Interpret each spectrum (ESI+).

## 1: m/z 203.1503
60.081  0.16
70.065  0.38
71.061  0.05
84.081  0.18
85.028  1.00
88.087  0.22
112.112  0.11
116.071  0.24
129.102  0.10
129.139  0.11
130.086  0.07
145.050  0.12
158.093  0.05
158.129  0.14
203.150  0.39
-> Peaks explained: 116.071 C5H10NO2+, 88.087 C3H10N3+, 85.028 C4H5O2+, 84.081 C5H10N+, 70.065 C4H8N+, 60.081 C3H10N+. Ion C8H19N4O2+, likely [M+H]+ of C8H18N4O2; structure open. Class: Carboxylic acids and derivatives. Confidence 0.78. Retention 0.2 min.
Candidates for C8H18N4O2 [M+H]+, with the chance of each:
- Symmetric dimethylarginine, CN=C(NC)NCCCC(N)C(=O)O 0.21
- other 0.79

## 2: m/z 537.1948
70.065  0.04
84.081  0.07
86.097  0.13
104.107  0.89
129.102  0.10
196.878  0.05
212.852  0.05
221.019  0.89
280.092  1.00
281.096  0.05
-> Fragment formulas: 280.092 C8H20NNaO6P+, 104.107 C5H14NO+, 86.097 C5H12N+. Ion formula C16H40N2NaO12P2+; adduct and structure open. Class: Glycerophospholipids. Confidence 0.97. Retention 0.2 min.

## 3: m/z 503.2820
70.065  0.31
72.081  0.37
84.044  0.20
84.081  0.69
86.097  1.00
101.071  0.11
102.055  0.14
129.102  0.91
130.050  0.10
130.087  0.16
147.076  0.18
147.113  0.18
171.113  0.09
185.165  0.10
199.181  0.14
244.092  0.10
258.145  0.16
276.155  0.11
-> Ion formula C21H39N6O8+; adduct and structure open. Another ion of the same compound would help confirm this. Confidence 0.91. Retention 0.4 min.

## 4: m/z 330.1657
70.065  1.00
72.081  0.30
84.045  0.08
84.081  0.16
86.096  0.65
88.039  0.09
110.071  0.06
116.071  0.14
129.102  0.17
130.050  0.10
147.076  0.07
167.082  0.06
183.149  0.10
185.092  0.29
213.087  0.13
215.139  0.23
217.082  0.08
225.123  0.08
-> Tentative composition C14H24N3O6+. Another ion of the same compound would help confirm this. Confidence 0.88. Retention 0.4 min.

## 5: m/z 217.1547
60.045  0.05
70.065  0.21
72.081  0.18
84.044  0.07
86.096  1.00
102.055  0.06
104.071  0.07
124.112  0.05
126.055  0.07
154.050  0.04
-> Main product ions: 86.096 C5H12N+, 70.065 C4H8N+. Level 3: related to the [M+H]+ ion of Leucylvaline, CC(C)CC(N)C(=O)NC(C(=O)O)C(C)C, with -CH2 (-14.0157 Da). That gives C10H20N2O3 ([M+H]+). The link is tentative. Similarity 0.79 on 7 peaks. Retention 1.0 min.

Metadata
Source: Mus musculus
Acquired on: Q Exactive
Extract: methanol-water (1:1)
Method: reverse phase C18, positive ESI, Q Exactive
Material: duodenum
Dataset: ABX 3D Mouse Plates 1-16
